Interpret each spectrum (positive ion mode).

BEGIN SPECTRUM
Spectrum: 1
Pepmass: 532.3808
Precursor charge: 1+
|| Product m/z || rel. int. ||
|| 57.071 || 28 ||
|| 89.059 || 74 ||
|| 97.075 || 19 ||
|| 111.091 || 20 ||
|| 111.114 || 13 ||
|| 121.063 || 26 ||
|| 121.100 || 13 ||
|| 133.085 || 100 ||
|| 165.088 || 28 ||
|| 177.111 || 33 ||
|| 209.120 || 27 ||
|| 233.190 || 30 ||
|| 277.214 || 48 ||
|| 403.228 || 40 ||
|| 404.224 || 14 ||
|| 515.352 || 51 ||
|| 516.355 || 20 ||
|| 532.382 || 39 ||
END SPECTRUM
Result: The ion is C28H54NO8+. Likely class: Benzene and substituted derivatives. Retention 43.8 min.
Peaks: 532.382: C28H54NO8+ precursor; 515.352: C28H51O8+ (NH3 lost); 404.224: C19H34NO8+; 403.228: C20H35O8+; 277.214: C18H29O2+; 233.190: C16H25O+; 209.120: C15H15N+•; 121.100: C9H13+; 121.063: C8H9O+; 57.071: C4H9+

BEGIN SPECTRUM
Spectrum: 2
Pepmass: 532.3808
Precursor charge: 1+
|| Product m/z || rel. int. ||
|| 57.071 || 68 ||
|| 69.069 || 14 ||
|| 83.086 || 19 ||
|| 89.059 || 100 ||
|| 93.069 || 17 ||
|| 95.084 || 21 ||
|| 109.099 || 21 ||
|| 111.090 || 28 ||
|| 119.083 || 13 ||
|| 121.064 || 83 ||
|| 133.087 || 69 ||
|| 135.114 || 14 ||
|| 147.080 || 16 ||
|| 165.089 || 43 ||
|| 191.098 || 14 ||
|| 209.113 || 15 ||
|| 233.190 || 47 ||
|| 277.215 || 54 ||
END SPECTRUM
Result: The ion is C28H54NO8+. Likely class: Benzene and substituted derivatives. Retention 43.8 min.
Peaks: 277.215: C18H29O2+; 233.190: C16H25O+; 165.089: C10H13O2+; 147.080: C10H11O+; 121.064: C8H9O+; 109.099: C8H13+; 95.084: C7H11+; 93.069: C7H9+; 69.069: C5H9+

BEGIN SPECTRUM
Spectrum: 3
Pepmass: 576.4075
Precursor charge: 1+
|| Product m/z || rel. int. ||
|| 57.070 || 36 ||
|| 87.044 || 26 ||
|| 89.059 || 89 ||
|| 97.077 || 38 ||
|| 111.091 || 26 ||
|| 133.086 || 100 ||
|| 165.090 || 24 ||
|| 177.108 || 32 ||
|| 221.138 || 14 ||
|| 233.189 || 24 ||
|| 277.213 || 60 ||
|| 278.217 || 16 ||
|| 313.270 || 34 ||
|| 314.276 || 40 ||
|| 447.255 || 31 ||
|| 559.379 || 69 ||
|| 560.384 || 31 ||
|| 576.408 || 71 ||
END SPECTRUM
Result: Ion C30H58NO9+, likely [M+NH4]+ of C30H54O9; structure open. Retention 44.0 min.
Peaks: 576.408: C30H58NO9+ precursor; 559.379: C30H55O9+ (NH3 lost); 447.255: C22H39O9+; 313.270: C19H37O3+; 277.213: C18H29O2+; 233.189: C16H25O+; 221.138: C10H21O5+; 165.090: C10H13O2+; 133.086: C6H13O3+; 89.059: C4H9O2+; 87.044: C4H7O2+; 57.070: C4H9+
Ranked candidates for C30H54O9 [M+NH4]+: Anapoe-X-114, CC(C)(C)CC(C)(C)c1ccc(OCCOCCOCCOCCOCCOCCOCCOCCO)cc1, p=53%; CCCCCCCCc1ccc(OCCOCCOCCOCCOCCOCCOCCOCCO)cc1, p=11%; none of these, p=36%

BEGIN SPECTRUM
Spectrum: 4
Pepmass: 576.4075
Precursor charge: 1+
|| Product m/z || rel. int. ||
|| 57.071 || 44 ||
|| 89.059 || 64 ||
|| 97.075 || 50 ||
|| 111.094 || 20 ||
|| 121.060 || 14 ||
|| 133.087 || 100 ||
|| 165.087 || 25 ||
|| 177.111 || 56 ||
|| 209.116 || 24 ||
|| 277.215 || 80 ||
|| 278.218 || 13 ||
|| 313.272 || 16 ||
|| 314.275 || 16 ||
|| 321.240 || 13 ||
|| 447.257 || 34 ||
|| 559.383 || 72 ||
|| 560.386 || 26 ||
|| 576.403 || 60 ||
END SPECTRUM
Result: The ion is C30H58NO9+. Retention 44.1 min.
Peaks: 576.403: C30H58NO9+ precursor; 559.383: C30H55O9+ (NH3 lost); 447.257: C22H39O9+; 313.272: C19H37O3+; 277.215: C18H29O2+; 209.116: C12H17O3+; 177.111: C8H17O4+; 89.059: C4H9O2+

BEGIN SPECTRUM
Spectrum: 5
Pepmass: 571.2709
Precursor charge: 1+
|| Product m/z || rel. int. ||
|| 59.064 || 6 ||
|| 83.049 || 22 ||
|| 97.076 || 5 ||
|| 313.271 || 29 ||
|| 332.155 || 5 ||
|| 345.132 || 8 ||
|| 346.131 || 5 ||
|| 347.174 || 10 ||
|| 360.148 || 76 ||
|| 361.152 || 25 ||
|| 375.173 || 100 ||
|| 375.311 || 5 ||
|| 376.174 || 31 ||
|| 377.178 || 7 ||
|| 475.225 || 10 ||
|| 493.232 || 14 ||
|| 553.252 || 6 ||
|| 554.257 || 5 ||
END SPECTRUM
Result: No annotation. Retention 44.2 min.

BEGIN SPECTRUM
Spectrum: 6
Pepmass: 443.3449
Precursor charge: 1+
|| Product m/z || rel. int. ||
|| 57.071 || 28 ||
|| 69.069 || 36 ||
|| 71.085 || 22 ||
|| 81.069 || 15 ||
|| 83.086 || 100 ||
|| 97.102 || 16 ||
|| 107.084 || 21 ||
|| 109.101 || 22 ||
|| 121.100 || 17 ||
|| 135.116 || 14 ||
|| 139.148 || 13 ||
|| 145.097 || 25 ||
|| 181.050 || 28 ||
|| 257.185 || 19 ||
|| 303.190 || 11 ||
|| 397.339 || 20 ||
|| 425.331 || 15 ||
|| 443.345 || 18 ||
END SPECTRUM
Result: Ion C24H47N2O5+; neutral C24H46N2O5, RDBE 3; structure open. Retention 44.6 min.
Peaks: 443.345: C24H47N2O5+ precursor; 397.339: C23H45N2O3+ (CH2O2 lost); 303.190: C14H27N2O5+; 257.185: C13H25N2O3+; 181.050: C9H9O4+; 145.097: C6H13N2O2+; 139.148: C10H19+; 135.116: C10H15+; 121.100: C9H13+; 109.101: C8H13+; 107.084: C8H11+; 83.086: C6H11+; 81.069: C6H9+; 71.085: C5H11+; 69.069: C5H9+; 57.071: C4H9+

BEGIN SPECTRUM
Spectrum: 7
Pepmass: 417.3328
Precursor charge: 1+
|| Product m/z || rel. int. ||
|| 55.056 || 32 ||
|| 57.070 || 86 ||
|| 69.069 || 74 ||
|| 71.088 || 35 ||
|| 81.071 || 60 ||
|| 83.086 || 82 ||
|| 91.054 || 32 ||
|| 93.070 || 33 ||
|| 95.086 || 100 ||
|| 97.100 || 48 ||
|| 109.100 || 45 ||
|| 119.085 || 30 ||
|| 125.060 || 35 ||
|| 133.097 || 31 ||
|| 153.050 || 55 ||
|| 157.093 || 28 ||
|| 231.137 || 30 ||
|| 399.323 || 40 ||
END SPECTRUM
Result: The ion is C27H45O3+. Retention 45.7 min.
Peaks: 399.323: C27H43O2+ (H2O lost); 231.137: C15H19O2+; 125.060: C7H9O2+; 119.085: C9H11+; 109.100: C8H13+; 97.100: C7H13+; 95.086: C7H11+; 93.070: C7H9+; 91.054: C7H7+; 83.086: C6H11+; 81.071: C6H9+; 69.069: C5H9+; 57.070: C4H9+

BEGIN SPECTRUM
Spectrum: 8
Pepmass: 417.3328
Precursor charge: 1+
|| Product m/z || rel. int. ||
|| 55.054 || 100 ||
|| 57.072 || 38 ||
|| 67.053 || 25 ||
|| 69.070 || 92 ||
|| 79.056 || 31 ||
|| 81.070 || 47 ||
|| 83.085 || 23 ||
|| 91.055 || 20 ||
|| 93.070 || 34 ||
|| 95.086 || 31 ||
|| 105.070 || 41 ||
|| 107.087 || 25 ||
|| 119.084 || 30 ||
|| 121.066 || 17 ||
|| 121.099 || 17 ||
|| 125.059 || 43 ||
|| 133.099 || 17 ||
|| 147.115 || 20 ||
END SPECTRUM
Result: Best ion formula, uncertain: C27H45O3+. Retention 45.7 min.
Peaks: 147.115: C11H15+; 133.099: C10H13+; 125.059: C7H9O2+; 119.084: C9H11+; 105.070: C8H9+; 93.070: C7H9+; 91.055: C7H7+; 83.085: C6H11+; 81.070: C6H9+; 69.070: C5H9+; 67.053: C5H7+; 55.054: C4H7+

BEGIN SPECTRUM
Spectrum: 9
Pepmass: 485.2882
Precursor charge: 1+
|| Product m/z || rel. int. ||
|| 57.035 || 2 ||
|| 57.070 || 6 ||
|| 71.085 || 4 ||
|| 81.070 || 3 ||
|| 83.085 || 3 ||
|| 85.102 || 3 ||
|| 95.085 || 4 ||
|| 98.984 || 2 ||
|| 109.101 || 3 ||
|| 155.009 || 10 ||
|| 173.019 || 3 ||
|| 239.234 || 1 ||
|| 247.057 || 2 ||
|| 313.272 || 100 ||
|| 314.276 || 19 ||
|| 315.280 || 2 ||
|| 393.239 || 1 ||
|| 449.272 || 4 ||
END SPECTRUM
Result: C22H45O9P, seen as [M+H]+: LPG 16:0. Retention 46.2 min.
Peaks: 313.272: C19H37O3+; 239.234: C16H31O+; 173.019: C3H10O6P+; 155.009: C3H8O5P+; 109.101: C8H13+

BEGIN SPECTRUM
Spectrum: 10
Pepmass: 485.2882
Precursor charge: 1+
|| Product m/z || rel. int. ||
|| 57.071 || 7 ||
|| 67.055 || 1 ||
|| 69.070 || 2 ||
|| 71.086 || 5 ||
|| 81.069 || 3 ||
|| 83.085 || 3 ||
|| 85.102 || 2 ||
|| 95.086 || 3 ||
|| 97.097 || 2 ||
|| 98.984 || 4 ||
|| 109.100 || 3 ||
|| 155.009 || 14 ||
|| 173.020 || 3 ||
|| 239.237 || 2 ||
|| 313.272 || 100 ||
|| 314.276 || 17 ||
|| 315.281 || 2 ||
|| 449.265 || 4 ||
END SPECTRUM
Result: Lipid LPG 16:0 (C22H45O9P, [M+H]+), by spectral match. Retention 46.2 min.
Peaks: 449.265: C22H42O7P+ (2 H2O lost); 313.272: C19H37O3+; 239.237: C16H31O+; 173.020: C3H10O6P+; 155.009: C3H8O5P+; 109.100: C8H13+

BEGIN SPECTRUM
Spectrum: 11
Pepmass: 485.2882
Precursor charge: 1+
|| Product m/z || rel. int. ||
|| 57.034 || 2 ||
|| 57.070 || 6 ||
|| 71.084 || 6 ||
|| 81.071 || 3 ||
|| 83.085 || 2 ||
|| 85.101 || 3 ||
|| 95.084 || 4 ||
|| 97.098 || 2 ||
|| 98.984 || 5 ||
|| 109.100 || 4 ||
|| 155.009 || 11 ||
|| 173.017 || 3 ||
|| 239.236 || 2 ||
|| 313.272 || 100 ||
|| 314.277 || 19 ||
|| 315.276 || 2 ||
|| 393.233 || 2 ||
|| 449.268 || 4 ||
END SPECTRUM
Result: Lipid LPG 16:0 (C22H45O9P, [M+H]+), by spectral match. (lysophosphatidylglycerol). Retention 46.3 min.
Peaks: 313.272: C19H37O3+; 239.236: C16H31O+; 155.009: C3H8O5P+; 109.100: C8H13+

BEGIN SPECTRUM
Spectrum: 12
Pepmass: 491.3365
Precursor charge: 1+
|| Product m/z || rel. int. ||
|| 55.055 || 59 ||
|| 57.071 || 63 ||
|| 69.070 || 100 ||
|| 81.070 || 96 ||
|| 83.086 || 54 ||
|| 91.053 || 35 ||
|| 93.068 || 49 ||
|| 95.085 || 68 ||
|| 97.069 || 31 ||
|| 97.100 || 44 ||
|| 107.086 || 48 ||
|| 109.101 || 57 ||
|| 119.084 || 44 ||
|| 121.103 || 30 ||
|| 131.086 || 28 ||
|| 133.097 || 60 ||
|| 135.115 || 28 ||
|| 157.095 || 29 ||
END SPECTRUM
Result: Ion C29H47O6+; neutral C29H46O6, RDBE 7; structure open. Retention 46.8 min.
Peaks: 135.115: C10H15+; 119.084: C9H11+; 109.101: C8H13+; 107.086: C8H11+; 97.100: C7H13+; 95.085: C7H11+; 93.068: C7H9+; 91.053: C7H7+; 83.086: C6H11+; 81.070: C6H9+; 69.070: C5H9+; 57.071: C4H9+; 55.055: C4H7+

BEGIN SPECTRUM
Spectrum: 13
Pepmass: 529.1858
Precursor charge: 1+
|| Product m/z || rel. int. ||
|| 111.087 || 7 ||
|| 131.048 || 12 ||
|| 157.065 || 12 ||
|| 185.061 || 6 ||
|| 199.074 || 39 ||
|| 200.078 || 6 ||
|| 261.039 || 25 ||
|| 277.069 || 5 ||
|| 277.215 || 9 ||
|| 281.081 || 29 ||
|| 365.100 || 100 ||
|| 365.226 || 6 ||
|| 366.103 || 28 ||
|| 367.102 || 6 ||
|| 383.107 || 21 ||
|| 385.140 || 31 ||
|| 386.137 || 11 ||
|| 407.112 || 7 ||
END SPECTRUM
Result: No annotation. Retention 47.2 min.

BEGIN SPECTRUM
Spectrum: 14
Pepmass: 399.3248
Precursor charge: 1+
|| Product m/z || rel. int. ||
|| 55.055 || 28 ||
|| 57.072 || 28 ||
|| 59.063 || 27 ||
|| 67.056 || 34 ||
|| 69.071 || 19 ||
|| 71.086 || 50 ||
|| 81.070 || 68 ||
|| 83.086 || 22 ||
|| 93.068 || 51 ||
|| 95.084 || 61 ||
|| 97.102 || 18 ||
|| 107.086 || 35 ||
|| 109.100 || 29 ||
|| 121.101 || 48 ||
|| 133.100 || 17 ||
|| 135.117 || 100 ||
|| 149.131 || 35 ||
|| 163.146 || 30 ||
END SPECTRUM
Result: The ion is C27H43O2+. Likely class: Steroids and steroid derivatives. Retention 47.5 min.
Peaks: 163.146: C12H19+; 149.131: C11H17+; 135.117: C10H15+; 133.100: C10H13+; 121.101: C9H13+; 109.100: C8H13+; 97.102: C7H13+; 95.084: C7H11+; 93.068: C7H9+; 83.086: C6H11+; 81.070: C6H9+; 71.086: C5H11+; 55.055: C4H7+
Ranked candidates for C27H42O2 [M+H]+: CC(C)CCCC(C)C1CCC2C3CC(=O)C4CC(=O)C=CC4(C)C3CCC12C, p=4%; CC(C)CCCC(C)C1CCC2C3CCC4=CC(=O)C(O)=CC4(C)C3CCC12C, p=4%; 7-Oxo-cholestenone, CC(C)CCCC(C)C1CCC2C3C(=O)C=C4CC(=O)CCC4(C)C3CCC12C, p=3%; none of these, p=89%

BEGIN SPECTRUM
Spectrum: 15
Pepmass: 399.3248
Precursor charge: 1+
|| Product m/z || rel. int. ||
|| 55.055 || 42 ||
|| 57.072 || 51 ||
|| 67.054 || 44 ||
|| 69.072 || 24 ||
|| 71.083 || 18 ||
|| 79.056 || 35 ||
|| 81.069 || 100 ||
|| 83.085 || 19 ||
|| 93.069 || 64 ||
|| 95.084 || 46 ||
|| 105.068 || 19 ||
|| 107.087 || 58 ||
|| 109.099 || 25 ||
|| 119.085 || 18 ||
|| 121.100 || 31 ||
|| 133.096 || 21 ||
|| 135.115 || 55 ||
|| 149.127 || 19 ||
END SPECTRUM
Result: The ion is C27H43O2+. Retention 47.5 min.
Peaks: 135.115: C10H15+; 121.100: C9H13+; 119.085: C9H11+; 105.068: C8H9+; 95.084: C7H11+; 93.069: C7H9+; 83.085: C6H11+; 81.069: C6H9+; 67.054: C5H7+

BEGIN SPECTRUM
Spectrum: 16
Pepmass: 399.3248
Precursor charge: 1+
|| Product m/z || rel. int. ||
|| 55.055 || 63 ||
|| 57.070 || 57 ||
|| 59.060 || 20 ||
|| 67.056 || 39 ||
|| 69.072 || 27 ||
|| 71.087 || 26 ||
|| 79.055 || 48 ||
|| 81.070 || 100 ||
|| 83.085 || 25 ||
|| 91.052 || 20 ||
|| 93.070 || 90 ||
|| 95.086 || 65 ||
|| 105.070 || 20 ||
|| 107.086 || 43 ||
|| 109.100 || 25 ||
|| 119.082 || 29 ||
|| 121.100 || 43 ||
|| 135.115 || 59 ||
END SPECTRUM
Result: The ion is C27H43O2+. Retention 47.7 min.
Peaks: 135.115: C10H15+; 121.100: C9H13+; 109.100: C8H13+; 107.086: C8H11+; 105.070: C8H9+; 95.086: C7H11+; 93.070: C7H9+; 83.085: C6H11+; 81.070: C6H9+; 57.070: C4H9+; 55.055: C4H7+
Ranked candidates: 3-hydroxy-5-cholestenoic acid, CC(CCCC(C)C1CCC2C3CC=C4CC(O)CCC4(C)C3CCC12C)C(=O)O as [M+H-H2O]+, p=12%; CC1CCC(C(C)C2CCC3C4CCC5C=CCCC5(C)C4CCC23C)OC1=O as [M+H]+ (in silico), p=10%; none of these, p=78%

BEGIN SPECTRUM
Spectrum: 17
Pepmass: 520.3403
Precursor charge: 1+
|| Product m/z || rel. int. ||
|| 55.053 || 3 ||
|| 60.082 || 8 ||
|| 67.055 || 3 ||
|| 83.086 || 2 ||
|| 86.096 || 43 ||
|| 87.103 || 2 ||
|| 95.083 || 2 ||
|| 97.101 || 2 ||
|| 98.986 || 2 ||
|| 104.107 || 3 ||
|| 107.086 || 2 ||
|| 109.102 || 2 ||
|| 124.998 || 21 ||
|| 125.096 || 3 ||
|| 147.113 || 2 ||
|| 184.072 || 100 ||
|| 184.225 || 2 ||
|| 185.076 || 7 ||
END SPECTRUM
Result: lysophosphatidylcholine; LPC 18:2; C26H50NO7P; [M+H]+. Double-bond position and branching are not determined. Retention 47.9 min.
Peaks: 184.072: C5H15NO4P+; 124.998: C2H6O4P+; 86.096: C5H12N+

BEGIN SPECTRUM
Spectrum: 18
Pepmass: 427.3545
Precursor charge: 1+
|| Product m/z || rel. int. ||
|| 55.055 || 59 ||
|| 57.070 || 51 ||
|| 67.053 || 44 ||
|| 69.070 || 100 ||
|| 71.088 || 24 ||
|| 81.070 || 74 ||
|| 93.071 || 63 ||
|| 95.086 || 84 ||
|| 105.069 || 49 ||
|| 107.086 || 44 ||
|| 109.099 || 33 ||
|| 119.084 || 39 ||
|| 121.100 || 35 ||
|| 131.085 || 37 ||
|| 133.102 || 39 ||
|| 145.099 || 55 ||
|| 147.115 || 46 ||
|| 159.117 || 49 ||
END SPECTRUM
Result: The ion is C29H47O2+. Retention 48.0 min.
Peaks: 159.117: C12H15+; 133.102: C10H13+; 131.085: C10H11+; 121.100: C9H13+; 107.086: C8H11+; 105.069: C8H9+; 95.086: C7H11+; 93.071: C7H9+; 81.070: C6H9+; 69.070: C5H9+; 67.053: C5H7+; 57.070: C4H9+; 55.055: C4H7+

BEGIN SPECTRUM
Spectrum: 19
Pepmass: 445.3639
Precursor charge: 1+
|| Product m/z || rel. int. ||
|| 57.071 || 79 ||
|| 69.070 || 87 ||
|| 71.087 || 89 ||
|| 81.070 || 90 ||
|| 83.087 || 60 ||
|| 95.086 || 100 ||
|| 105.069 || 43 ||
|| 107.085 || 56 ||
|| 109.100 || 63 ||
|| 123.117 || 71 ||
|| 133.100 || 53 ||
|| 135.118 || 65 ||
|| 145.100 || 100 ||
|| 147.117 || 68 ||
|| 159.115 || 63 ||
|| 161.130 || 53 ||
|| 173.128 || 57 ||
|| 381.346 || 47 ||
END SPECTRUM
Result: The ion is C29H49O3+. Likely class: Steroids and steroid derivatives. Retention 48.0 min.
Peaks: 159.115: C12H15+; 147.117: C11H15+; 145.100: C11H13+; 133.100: C10H13+; 123.117: C9H15+; 109.100: C8H13+; 107.085: C8H11+; 105.069: C8H9+; 95.086: C7H11+; 81.070: C6H9+; 69.070: C5H9+

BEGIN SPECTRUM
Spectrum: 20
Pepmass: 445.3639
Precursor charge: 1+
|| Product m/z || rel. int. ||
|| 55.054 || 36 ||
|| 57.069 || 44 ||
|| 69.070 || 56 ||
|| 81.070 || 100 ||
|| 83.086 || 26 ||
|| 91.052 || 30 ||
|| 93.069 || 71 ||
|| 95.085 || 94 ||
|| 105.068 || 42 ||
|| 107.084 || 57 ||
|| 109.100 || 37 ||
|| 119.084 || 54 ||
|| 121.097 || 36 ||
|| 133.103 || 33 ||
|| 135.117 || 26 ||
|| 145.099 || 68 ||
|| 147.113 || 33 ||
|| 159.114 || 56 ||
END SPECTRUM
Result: The ion is C29H49O3+. Retention 48.0 min.
Peaks: 135.117: C10H15+; 119.084: C9H11+; 109.100: C8H13+; 107.084: C8H11+; 105.068: C8H9+; 95.085: C7H11+; 93.069: C7H9+; 83.086: C6H11+; 81.070: C6H9+; 69.070: C5H9+; 57.069: C4H9+; 55.054: C4H7+

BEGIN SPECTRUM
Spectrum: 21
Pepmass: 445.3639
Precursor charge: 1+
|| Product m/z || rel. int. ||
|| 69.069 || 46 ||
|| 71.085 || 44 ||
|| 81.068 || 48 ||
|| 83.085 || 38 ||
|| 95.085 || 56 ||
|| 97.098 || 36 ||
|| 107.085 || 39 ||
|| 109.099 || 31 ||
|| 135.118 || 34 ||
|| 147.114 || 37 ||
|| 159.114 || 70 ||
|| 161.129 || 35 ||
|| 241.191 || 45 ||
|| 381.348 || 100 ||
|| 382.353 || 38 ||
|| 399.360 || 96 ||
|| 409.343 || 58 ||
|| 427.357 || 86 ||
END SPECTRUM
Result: The ion is C29H49O3+. Retention 48.1 min.
Peaks: 427.357: C29H47O2+ (H2O lost); 409.343: C29H45O+ (2 H2O lost); 399.360: C28H47O+ (CH2O2 lost); 381.348: C28H45+ (CH2O2 + H2O lost); 107.085: C8H11+; 95.085: C7H11+; 83.085: C6H11+; 81.068: C6H9+; 71.085: C5H11+; 69.069: C5H9+

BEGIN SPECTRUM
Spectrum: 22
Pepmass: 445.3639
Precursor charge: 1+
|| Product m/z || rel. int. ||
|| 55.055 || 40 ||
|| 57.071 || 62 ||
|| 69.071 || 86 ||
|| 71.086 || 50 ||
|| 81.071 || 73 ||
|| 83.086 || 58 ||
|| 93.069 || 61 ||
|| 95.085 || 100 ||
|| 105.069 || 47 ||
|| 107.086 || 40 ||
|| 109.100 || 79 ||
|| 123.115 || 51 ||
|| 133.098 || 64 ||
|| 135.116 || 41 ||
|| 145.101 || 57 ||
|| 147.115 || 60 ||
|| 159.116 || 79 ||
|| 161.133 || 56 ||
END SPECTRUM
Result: The ion is C29H49O3+. Retention 48.1 min.
Peaks: 159.116: C12H15+; 147.115: C11H15+; 145.101: C11H13+; 135.116: C10H15+; 109.100: C8H13+; 107.086: C8H11+; 105.069: C8H9+; 95.085: C7H11+; 93.069: C7H9+; 83.086: C6H11+; 81.071: C6H9+; 71.086: C5H11+; 69.071: C5H9+; 55.055: C4H7+

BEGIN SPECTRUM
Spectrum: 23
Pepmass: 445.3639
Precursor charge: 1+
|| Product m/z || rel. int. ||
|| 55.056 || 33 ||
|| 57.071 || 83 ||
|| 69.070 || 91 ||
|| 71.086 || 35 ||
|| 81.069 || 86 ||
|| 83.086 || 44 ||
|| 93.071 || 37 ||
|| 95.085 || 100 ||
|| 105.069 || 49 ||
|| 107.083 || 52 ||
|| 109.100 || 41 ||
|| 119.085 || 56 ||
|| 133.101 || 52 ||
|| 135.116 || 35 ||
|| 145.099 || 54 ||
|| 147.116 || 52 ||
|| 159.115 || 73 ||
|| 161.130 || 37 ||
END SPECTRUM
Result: The ion is C29H49O3+. Retention 48.1 min.
Peaks: 147.116: C11H15+; 135.116: C10H15+; 133.101: C10H13+; 119.085: C9H11+; 109.100: C8H13+; 105.069: C8H9+; 95.085: C7H11+; 83.086: C6H11+; 81.069: C6H9+; 71.086: C5H11+; 69.070: C5H9+; 57.071: C4H9+

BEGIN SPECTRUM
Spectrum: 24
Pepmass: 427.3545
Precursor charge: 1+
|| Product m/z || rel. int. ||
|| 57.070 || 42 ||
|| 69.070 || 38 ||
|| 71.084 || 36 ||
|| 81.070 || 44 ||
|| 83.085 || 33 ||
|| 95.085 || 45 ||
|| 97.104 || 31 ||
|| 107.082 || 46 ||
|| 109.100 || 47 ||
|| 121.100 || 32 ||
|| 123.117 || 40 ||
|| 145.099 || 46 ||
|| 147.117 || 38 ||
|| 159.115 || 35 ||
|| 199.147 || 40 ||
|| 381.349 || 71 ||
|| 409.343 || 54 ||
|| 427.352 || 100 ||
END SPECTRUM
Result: The ion is C29H47O2+. Retention 48.1 min.
Peaks: 427.352: C29H47O2+ precursor; 409.343: C29H45O+ (H2O lost); 381.349: C28H45+ (CH2O2 lost); 199.147: C15H19+; 159.115: C12H15+; 147.117: C11H15+; 123.117: C9H15+; 121.100: C9H13+; 109.100: C8H13+; 95.085: C7H11+; 83.085: C6H11+; 81.070: C6H9+; 71.084: C5H11+; 69.070: C5H9+; 57.070: C4H9+

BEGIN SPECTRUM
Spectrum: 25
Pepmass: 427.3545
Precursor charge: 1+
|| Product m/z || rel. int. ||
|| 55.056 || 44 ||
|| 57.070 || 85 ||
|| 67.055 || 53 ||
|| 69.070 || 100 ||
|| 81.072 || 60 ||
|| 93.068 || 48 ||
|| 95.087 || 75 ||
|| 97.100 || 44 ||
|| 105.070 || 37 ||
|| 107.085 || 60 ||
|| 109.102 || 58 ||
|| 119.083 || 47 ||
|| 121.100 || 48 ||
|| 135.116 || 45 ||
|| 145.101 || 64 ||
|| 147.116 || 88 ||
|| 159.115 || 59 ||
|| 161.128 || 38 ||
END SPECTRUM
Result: The ion is C29H47O2+. Retention 48.1 min.
Peaks: 159.115: C12H15+; 147.116: C11H15+; 145.101: C11H13+; 135.116: C10H15+; 121.100: C9H13+; 107.085: C8H11+; 105.070: C8H9+; 97.100: C7H13+; 69.070: C5H9+; 67.055: C5H7+; 57.070: C4H9+

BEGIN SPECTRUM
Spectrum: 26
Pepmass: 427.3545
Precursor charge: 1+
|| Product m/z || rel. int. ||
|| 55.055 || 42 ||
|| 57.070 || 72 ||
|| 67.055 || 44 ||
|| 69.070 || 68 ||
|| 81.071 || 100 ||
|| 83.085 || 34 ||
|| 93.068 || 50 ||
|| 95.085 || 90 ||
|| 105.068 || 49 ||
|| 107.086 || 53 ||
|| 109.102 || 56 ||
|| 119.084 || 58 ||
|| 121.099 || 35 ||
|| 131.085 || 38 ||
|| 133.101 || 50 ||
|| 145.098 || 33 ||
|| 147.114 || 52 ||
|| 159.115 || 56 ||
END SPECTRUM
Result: The ion is C29H47O2+. Likely class: Steroids and steroid derivatives. Retention 48.1 min.
Peaks: 159.115: C12H15+; 133.101: C10H13+; 131.085: C10H11+; 119.084: C9H11+; 109.102: C8H13+; 107.086: C8H11+; 95.085: C7H11+; 93.068: C7H9+; 83.085: C6H11+; 81.071: C6H9+; 69.070: C5H9+; 67.055: C5H7+; 57.070: C4H9+
Ranked candidates: Stigmast-4-ene-3,6-dione, CCC(CCC(C)C1CCC2C3CC(=O)C4=CC(=O)CCC4(C)C3CCC12C)C(C)C as [M+H]+, p=28%; CCC(CCC(C)C1CCC2C3COC(=O)C4CC(O)C(O)CC4(C)C3CCC12C)C(C)C as [M+H-2H2O]+, p=8%; none of these, p=64%

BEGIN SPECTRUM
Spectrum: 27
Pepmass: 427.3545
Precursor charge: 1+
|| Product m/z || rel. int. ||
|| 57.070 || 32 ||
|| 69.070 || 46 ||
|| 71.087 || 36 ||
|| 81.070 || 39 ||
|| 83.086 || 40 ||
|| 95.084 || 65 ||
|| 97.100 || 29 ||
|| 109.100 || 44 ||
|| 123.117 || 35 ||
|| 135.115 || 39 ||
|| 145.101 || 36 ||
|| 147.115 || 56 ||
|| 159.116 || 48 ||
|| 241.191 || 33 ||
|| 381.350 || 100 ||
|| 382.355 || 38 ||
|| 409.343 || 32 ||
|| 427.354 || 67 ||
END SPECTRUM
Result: The ion is C29H47O2+. Retention 48.2 min.
Peaks: 427.354: C29H47O2+ precursor; 409.343: C29H45O+ (H2O lost); 381.350: C28H45+ (CH2O2 lost); 159.116: C12H15+; 145.101: C11H13+; 135.115: C10H15+; 123.117: C9H15+; 109.100: C8H13+; 97.100: C7H13+; 95.084: C7H11+; 83.086: C6H11+; 81.070: C6H9+; 69.070: C5H9+; 57.070: C4H9+

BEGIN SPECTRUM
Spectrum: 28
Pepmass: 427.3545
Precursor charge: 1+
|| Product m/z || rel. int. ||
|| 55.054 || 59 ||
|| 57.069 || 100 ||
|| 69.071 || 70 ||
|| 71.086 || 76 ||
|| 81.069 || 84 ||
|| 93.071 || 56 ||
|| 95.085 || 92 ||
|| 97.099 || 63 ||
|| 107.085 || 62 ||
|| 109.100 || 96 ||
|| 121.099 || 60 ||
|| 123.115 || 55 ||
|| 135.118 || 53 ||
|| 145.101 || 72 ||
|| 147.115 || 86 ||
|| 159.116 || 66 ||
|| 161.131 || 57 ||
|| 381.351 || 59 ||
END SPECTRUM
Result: The ion is C29H47O2+. Retention 48.2 min.
Peaks: 381.351: C28H45+ (CH2O2 lost); 161.131: C12H17+; 159.116: C12H15+; 147.115: C11H15+; 145.101: C11H13+; 121.099: C9H13+; 109.100: C8H13+; 107.085: C8H11+; 97.099: C7H13+; 95.085: C7H11+; 81.069: C6H9+; 71.086: C5H11+; 57.069: C4H9+; 55.054: C4H7+

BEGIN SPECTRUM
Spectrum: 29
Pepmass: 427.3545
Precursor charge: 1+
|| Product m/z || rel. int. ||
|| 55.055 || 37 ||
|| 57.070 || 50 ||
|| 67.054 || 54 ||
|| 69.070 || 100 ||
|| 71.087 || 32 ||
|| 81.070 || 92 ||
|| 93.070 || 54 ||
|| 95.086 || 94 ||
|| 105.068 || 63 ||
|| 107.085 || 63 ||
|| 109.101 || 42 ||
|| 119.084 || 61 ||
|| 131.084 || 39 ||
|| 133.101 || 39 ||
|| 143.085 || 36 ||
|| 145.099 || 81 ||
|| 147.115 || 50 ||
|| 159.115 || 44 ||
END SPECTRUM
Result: The ion is C29H47O2+. Retention 48.2 min.
Peaks: 147.115: C11H15+; 143.085: C11H11+; 133.101: C10H13+; 131.084: C10H11+; 109.101: C8H13+; 107.085: C8H11+; 105.068: C8H9+; 95.086: C7H11+; 93.070: C7H9+; 81.070: C6H9+; 69.070: C5H9+; 67.054: C5H7+; 57.070: C4H9+; 55.055: C4H7+

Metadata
Sample origin: Sarcandra hainanensis
Instrument: 6520B Q-TOF LC/MS
Material: plant extract
Title: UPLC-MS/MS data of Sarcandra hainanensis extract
